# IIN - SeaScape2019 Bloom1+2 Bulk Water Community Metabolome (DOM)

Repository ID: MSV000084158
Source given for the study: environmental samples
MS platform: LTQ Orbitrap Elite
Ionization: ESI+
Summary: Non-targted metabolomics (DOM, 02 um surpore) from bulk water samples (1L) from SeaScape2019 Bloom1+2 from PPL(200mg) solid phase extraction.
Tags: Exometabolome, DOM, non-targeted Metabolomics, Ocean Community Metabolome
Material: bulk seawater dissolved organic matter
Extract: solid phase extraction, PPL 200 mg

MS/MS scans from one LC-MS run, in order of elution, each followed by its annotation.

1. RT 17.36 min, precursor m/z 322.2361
276.232:100.0 = C18H30NO+ (loss of CH2O2)
304.226:71.0 = C19H30NO2+ (loss of H2O)
290.219:7.7
231.174:7.0 = C16H23O+ (loss of C3H9NO2)
-> The ion is C19H32NO3+.

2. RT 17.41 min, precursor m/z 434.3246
434.326:100.0 = precursor
112.112:63.5 = C7H14N+
416.315:35.7 = C26H42NO3+ (loss of H2O)
177.127:5.0 = C12H17O+
398.305:3.2 = C26H40NO2+ (loss of 2 H2O)
-> The ion is C26H44NO4+. Class: Steroids and steroid derivatives.

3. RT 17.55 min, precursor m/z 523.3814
157.122:100.0 = C9H17O2+
57.033:96.4 = C3H5O+
115.075:72.8 = C6H11O2+
99.080:43.6 = C6H11O+
59.049:37.5 = C3H7O+
416.240:28.2
81.070:20.1 = C6H9+
117.091:18.0 = C6H13O2+
97.064:14.0 = C6H9O+
417.241:10.1
101.095:6.9 = C6H13O+
341.097:4.5
-> Ion C27H55O9+, likely [M+H]+ of C27H54O9; structure open.
Possible structures (probability): PPG (9), CC(O)COC(C)COC(C)COC(C)COC(C)COC(C)COC(C)COC(C)COC(C)CO as [M+H-H2O]+: 16%; C=CCOCC(C)OCC(C)OCC(C)OCC(C)OCC(C)OCC(C)OCC(C)OCC(C)O as [M+H]+ (in silico): 14%; C=CCOC(C)COC(C)COC(C)COC(C)COC(C)COC(C)COC(C)COC(C)CO as [M+H]+ (in silico): 3%; not listed: 67%

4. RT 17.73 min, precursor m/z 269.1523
269.153:100.0 = precursor
227.143:7.1 = C16H19O+ (loss of C2H2O)
213.127:3.0 = C15H17O+ (loss of C3H4O)
209.132:2.4 = C16H17+ (loss of C2H4O2)
251.145:2.1
219.211:1.9
185.132:1.9 = C14H17+ (loss of C4H4O2)
85.028:1.6 = C4H5O2+
109.101:1.5 = C8H13+
173.096:1.5 = C12H13O+ (loss of C6H8O)
125.059:1.3 = C7H9O2+
211.112:1.3 = C15H15O+ (loss of C3H6O)
163.148:1.2
223.149:1.2
251.183:1.2
107.085:1.2 = C8H11+
241.159:1.1 = C17H21O+ (loss of CO)
95.085:1.1 = C7H11+
-> The ion is C18H21O2+.

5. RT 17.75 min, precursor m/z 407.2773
109.101:100.0 = C8H13+
193.158:58.3 = C13H21O+
151.112:46.0 = C10H15O+
155.070:33.8 = C8H11O3+
83.049:30.8 = C5H7O+
95.049:29.9 = C6H7O+
237.185:27.1 = C15H25O2+
123.117:24.2 = C9H15+
159.117:23.5 = C12H15+
135.117:22.7 = C10H15+
121.101:21.2 = C9H13+
205.122:20.1 = C13H17O2+
95.085:18.7 = C7H11+
109.064:17.5 = C7H9O+
137.060:16.3 = C8H9O2+
145.100:16.3 = C11H13+
219.174:15.8 = C15H23O+
93.070:15.7 = C7H9+
-> The ion is C24H39O5+.

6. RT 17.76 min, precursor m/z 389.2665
151.112:100.0 = C10H15O+
123.117:47.9 = C9H15+
389.270:43.8 = precursor
145.101:33.4 = C11H13+
205.122:28.1 = C13H17O2+
135.117:27.6 = C10H15+
121.101:26.2 = C9H13+
95.049:23.8 = C6H7O+
159.117:20.6 = C12H15+
109.101:17.8 = C8H13+
109.064:16.3 = C7H9O+
107.085:13.7 = C8H11+
93.070:13.1 = C7H9+
81.070:12.8 = C6H9+
187.111:12.7 = C13H15O+
263.200:12.4 = C17H27O2+
163.112:11.1 = C11H15O+
133.101:10.2 = C10H13+
-> The ion is C24H37O4+.

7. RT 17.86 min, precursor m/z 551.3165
551.318:100.0 = precursor
519.292:68.7 = C27H44NaO8+ (loss of CH4O)
335.218:10.3 = C18H32NaO4+
461.286:8.4 = C25H42NaO6+ (loss of C3H6O3)
321.203:6.8 = C17H30NaO4+
429.260:4.9 = C24H38NaO5+
-> Ion C28H48NaO9+, likely [M+Na]+ of C28H48O9; structure open.

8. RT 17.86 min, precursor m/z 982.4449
155.070:100.0 = C8H11O3+
69.033:24.3 = C4H5O+
173.080:10.2 = C8H13O4+
259.117:9.0 = C12H19O6+
87.044:8.5 = C4H7O2+
241.107:7.8 = C12H17O5+
191.091:4.4 = C8H15O5+
-> Ion C44H72NO23+, likely [M+NH4]+ of C44H68O23; structure open.
Possible structures for C44H68O23 [M+NH4]+ (probability): CC(O)CC(=O)OC(C)CC(=O)OC(C)CC(=O)OC(C)CC(=O)OC(C)CC(=O)OC(C)CC(=O)OC(C)CC(=O)OC(C)CC(=O)OC(C)CC(=O)OC(C)CC(=O)OC(C)CC(=O)O (in silico): 19%; not listed: 81%

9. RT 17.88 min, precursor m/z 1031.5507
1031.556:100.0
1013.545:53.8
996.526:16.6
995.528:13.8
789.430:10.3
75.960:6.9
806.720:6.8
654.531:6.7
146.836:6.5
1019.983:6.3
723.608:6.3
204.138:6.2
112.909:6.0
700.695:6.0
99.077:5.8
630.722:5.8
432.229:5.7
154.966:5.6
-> Unknown.

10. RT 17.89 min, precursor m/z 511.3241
109.101:100.0 = C8H13+
193.158:57.3 = C13H21O+
151.111:27.7 = C10H15O+
107.085:23.3 = C8H11+
95.049:22.1 = C6H7O+
159.117:18.8 = C12H15+
109.064:17.6 = C7H9O+
123.117:17.5 = C9H15+
219.138:16.5 = C14H19O2+
145.101:16.3 = C11H13+
169.086:15.6 = C9H13O3+
81.070:15.0 = C6H9+
141.091:14.7 = C8H13O2+
137.059:13.9 = C8H9O2+
237.183:13.5
201.128:13.5 = C14H17O+
187.112:12.7 = C13H15O+
229.120:12.0
-> Ion C28H47O8+, likely [M+H]+ of C28H46O8; structure open.

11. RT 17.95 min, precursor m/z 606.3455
229.143:100.0 = C12H21O4+
215.127:79.0 = C11H19O4+
443.263:28.4 = C23H39O8+
429.247:21.1 = C22H37O8+
161.081:14.6 = C7H13O4+
129.054:13.2 = C6H9O3+
147.065:11.6 = C6H11O4+
143.070:6.5 = C7H11O3+
197.116:6.2 = C11H17O3+
-> Ion C29H52NO12+, likely [M+NH4]+ of C29H48O12; structure open. Class: Carboxylic acids and derivatives.

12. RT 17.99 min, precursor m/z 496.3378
184.073:100.0 = C5H15NO4P+
104.107:44.0 = C5H14NO+
478.329:5.5 = C24H49NO6P+ (loss of H2O)
-> Level 3: LPC 16:0 | C24H50NO7P | [M+H]+.

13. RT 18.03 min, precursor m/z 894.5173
213.112:100.0 = C11H17O4+
195.101:67.9 = C11H15O3+
257.152:34.6 = C17H21O2+
275.163:29.3 = C17H23O3+
335.147:21.9
135.080:21.3
149.096:20.1 = C10H13O+
177.091:19.9 = C11H13O2+
169.122:17.5 = C10H17O2+
139.075:16.1 = C8H11O2+
167.107:15.9 = C10H15O2+
353.158:15.6 = C18H25O7+
167.070:14.7
209.116:14.2 = C12H17O3+
293.140:13.9 = C19H19NO2+•
161.095:13.8 = C11H13O+
183.101:13.3 = C10H15O3+
107.085:12.8
-> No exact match. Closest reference: pectenotoxin 2, CC1=CC(C)CC2(C)CCC(O2)C23CCC(C)(CC(O2)C2OC(C)(CC2=O)C(O)C2CCC4(CCCC(O4)C(C)C(=O)OC4CC(C5(O)OCCC(C)C5O)OC4C=C1)O2)O3 ([M+NH4]+ 876.5104), shifted by +18.0106 (+H2O). Ion formula C47H76NO15+. The scaffold is a hypothesis.

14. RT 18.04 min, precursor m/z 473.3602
473.360:100.0 = precursor
277.179:52.2 = C17H25O3+
455.353:9.6
437.341:6.0 = C30H45O2+ (loss of 2 H2O)
223.132:5.9 = C13H19O3+
315.194:5.3 = C20H27O3+
135.117:5.2 = C10H15+
97.101:5.0 = C7H13+
205.194:5.0 = C15H25+
109.101:4.8 = C8H13+
221.116:4.8 = C13H17O3+
239.126:4.7 = C13H19O4+
259.169:4.5 = C17H23O2+
95.085:4.5 = C7H11+
107.085:4.4 = C8H11+
275.164:4.4 = C17H23O3+
233.153:4.2 = C15H21O2+
247.168:4.0 = C16H23O2+
-> The ion is C30H49O4+.

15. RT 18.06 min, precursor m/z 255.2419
130.159:100.0 = C8H20N+
255.242:75.6 = precursor
156.138:18.5 = C9H18NO+ (loss of C6H13N)
-> Ion C15H31N2O+, likely [M+H]+ of C15H30N2O; structure open. Class: Organic carbonic acids and derivatives.
Possible structures for C15H30N2O [M+H]+ (probability): 1,1-dibutyl-3-cyclohexylurea, CCCCN(CCCC)C(=O)NC1CCCCC1: 32%; 3-cyclohexyl-1,1-bis(2-methylpropyl)urea, CC(C)CN(CC(C)C)C(=O)NC1CCCCC1: 17%; not listed: 51%

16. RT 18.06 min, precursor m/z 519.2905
519.292:100.0 = precursor
429.260:15.6 = C24H38NaO5+ (loss of C3H6O3)
501.282:10.3 = C27H42NaO7+ (loss of H2O)
393.188:5.3 = C19H30NaO7+
430.264:3.5
502.285:2.8
375.177:2.0 = C19H28NaO6+
411.250:1.5 = C24H36NaO4+
303.157:1.4 = C16H24NaO4+
394.191:1.0
291.119:0.9 = C14H20NaO5+
483.272:0.7
-> Ion C27H44NaO8+, likely [M+Na]+ of C27H44O8; structure open.

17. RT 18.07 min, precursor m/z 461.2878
151.112:100.0 = C10H15O+
145.101:91.9 = C11H13+
205.122:54.3 = C13H17O2+
123.117:53.3 = C9H15+
159.117:32.4 = C12H15+
187.111:19.7 = C13H15O+
461.292:19.1 = precursor
109.101:18.8 = C8H13+
95.049:18.7 = C6H7O+
109.064:14.1 = C7H9O+
81.070:10.7 = C6H9+
133.101:10.1 = C10H13+
107.085:9.1 = C8H11+
121.101:8.7 = C9H13+
93.070:8.6 = C7H9+
219.174:8.2 = C15H23O+
105.069:8.1 = C8H9+
263.200:6.9 = C17H27O2+
-> The ion is C27H41O6+.

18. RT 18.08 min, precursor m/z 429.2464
215.128:100.0 = C11H19O4+
147.065:40.6 = C6H11O4+
129.054:34.9 = C6H9O3+
429.248:33.2 = precursor
197.117:12.0 = C11H17O3+
216.131:8.7
69.070:8.5 = C5H9+
111.044:8.2 = C6H7O2+
283.190:7.0 = C16H27O4+
101.059:6.1 = C5H9O2+
179.107:6.0 = C11H15O2+
301.201:5.2 = C16H29O5+
-> The ion is C22H37O8+.

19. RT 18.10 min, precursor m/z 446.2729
429.247:100.0 = C22H37O8+ (loss of NH3)
215.127:73.7 = C11H19O4+
147.065:15.7 = C6H11O4+
301.200:11.6 = C16H29O5+
129.054:9.7 = C6H9O3+
283.190:7.9 = C16H27O4+
197.117:7.0 = C11H17O3+
179.106:4.5 = C11H15O2+
-> The ion is C22H40NO8+.

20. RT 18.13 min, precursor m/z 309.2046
221.116:100.0 = C13H17O3+ (loss of C5H12O)
115.039:44.3 = C5H7O3+
253.143:42.6 = C14H21O4+ (loss of C4H8)
193.122:37.7 = C12H17O2+
85.028:22.1 = C4H5O2+
175.111:17.1 = C12H15O+
291.194:15.2 = C18H27O3+ (loss of H2O)
165.054:14.5 = C9H9O3+
249.184:13.6 = C16H25O2+ (loss of C2H4O2)
179.106:13.2 = C11H15O2+
203.106:12.5
277.179:11.9 = C17H25O3+ (loss of CH4O)
165.091:9.0 = C10H13O2+
133.101:8.8 = C10H13+
197.081:7.1 = C10H13O4+
137.059:5.9 = C8H9O2+
281.212:5.9
263.200:5.3 = C17H27O2+ (loss of CH2O2)
-> The ion is C18H29O4+.

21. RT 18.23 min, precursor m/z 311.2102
227.117:100.0 = C14H15N2O+ (loss of C6H12)
311.211:28.0 = precursor
228.121:10.3
-> The ion is C20H27N2O+. Class: Organonitrogen compounds.

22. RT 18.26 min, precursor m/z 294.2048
221.117:100.0 = C13H17O3+ (loss of C4H11N)
203.106:45.9
161.096:20.6 = C11H13O+
175.112:5.5 = C12H15O+
165.055:4.8 = C9H9O3+
-> The ion is C17H28NO3+.

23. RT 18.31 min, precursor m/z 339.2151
237.112:100.0 = C13H17O4+
209.117:53.2 = C12H17O3+
283.153:9.7 = C15H23O5+ (loss of C4H8)
-> Ion C19H31O5+, likely [M+H]+ of C19H30O5; structure open.

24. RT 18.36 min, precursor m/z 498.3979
59.049:100.0 = C3H7O+
173.153:74.8 = C10H21O2+
115.112:48.4 = C7H15O+
117.091:42.0 = C6H13O2+
103.039:20.1 = C4H7O3+
133.086:19.9 = C6H13O3+
89.059:16.9 = C4H9O2+
85.101:11.3 = C6H13+
71.085:6.3 = C5H11+
175.132:5.8 = C9H19O3+
57.070:5.8 = C4H9+
177.112:5.6 = C8H17O4+
131.070:5.3 = C6H11O3+
103.075:4.4 = C5H11O2+
97.101:4.2 = C7H13+
-> Ion C25H56NO8+, likely [M+NH4]+ of C25H52O8; structure open. Class: Organooxygen compounds.
Possible structures for C25H52O8 [M+NH4]+ (probability): CCCCOCC(C)OCC(C)OCC(C)OCC(C)OCC(C)OCC(C)OCC(C)O: 36%; CCCCOC(C)COC(C)COC(C)COC(C)COC(C)COC(C)COC(C)CO: 7%; CCC(C)OCC(C)OCC(C)OCC(C)OCC(C)OCC(C)OCC(C)OCC(C)O: 5%; CC(C)COC(C)COC(C)COC(C)COC(C)COC(C)COC(C)COC(C)CO: 4%; not listed: 48%

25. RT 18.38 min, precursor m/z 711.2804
367.135:100.0 = C16H24NaO8+
453.172:81.1 = C20H30NaO10+
711.281:60.7 = precursor
281.099:55.3 = C12H18NaO6+
539.208:38.3 = C24H36NaO12+
625.245:18.4 = C28H42NaO14+ (loss of C4H6O2)
195.062:11.7 = C8H12NaO4+
-> The ion is C32H48NaO16+.

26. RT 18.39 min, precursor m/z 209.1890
209.189:100.0 = precursor
153.127:11.5 = C10H17O+ (loss of C4H8)
135.117:6.8 = C10H15+ (loss of C4H10O)
125.096:6.1 = C8H13O+ (loss of C6H12)
167.142:4.0 = C11H19O+ (loss of C3H6)
95.085:3.6 = C7H11+
96.080:3.5
191.179:3.2 = C14H23+ (loss of H2O)
107.085:2.9 = C8H11+
109.101:2.5 = C8H13+
111.080:2.4 = C7H11O+ (loss of C7H14)
121.101:2.3 = C9H13+ (loss of C5H12O)
149.132:2.3 = C11H17+ (loss of C3H8O)
191.107:2.3
85.101:2.2 = C6H13+
83.085:2.1 = C6H11+
181.102:2.0
149.096:2.0
-> The ion is C14H25O+.
Possible structures for C14H26O2 [M+H-H2O]+ (probability): 2,4,7,9-Tetramethyl-5-decyne-4,7-diol, CC(C)CC(C)(O)C#CC(C)(O)CC(C)C: 20%; not listed: 80%

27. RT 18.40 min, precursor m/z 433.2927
143.070:100.0 = C7H11O3+
433.292:23.3 = precursor
125.059:12.3 = C7H9O2+
83.049:10.7 = C5H7O+
135.116:10.3 = C10H15+
121.101:9.2 = C9H13+
109.101:8.3 = C8H13+
161.132:8.0 = C12H17+
175.148:8.0 = C13H19+
95.085:7.7 = C7H11+
415.286:7.5
91.030:7.4
137.096:6.7 = C9H13O+
133.101:6.4 = C10H13+
119.085:5.9 = C9H11+
199.073:5.8
159.117:5.5 = C12H15+
81.070:5.5 = C6H9+
-> The ion is C26H41O5+.

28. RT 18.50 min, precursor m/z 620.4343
133.086:100.0 = C6H13O3+
277.216:97.9 = C18H29O2+
89.059:87.4 = C4H9O2+
233.190:63.1 = C16H25O+
165.091:31.6 = C10H13O2+
177.112:26.6 = C8H17O4+
121.065:20.1 = C8H9O+
87.044:15.7 = C4H7O2+
147.080:15.4 = C10H11O+
57.070:11.2 = C4H9+
209.117:11.2 = C12H17O3+
107.070:7.6 = C4H11O3+
259.205:7.4 = C18H27O+
321.241:7.3 = C20H33O3+
191.107:7.2 = C12H15O2+
131.070:5.8 = C6H11O3+
167.106:5.3
149.096:5.0 = C10H13O+
-> Level 3: related to the [M+NH4]+ ion of Nonoxynol-9, CCCCCCCCCc1ccc(OCCOCCOCCOCCOCCOCCOCCOCCOCCO)cc1, with -CH2 (-14.0157 Da). So [M+NH4]+ of C32H58O10. Likely change: one CH2 fewer (demethylated form or lower homolog). The scaffold is a hypothesis.

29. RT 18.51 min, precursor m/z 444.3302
315.180:100.0 = C16H27O6+
165.091:70.9 = C10H13O2+
133.086:69.6
89.059:51.8
121.065:45.1 = C8H9O+
277.216:43.0
209.117:34.1 = C12H17O3+
233.190:27.0 = C16H25O+
177.112:15.4
227.128:10.1 = C12H19O4+
147.080:8.8 = C10H11O+
271.154:8.2 = C14H23O5+
57.070:8.2 = C4H9+
427.306:5.2 = C24H43O6+ (loss of NH3)
107.070:4.7 = C4H11O3+
-> The ion is C24H46NO6+.
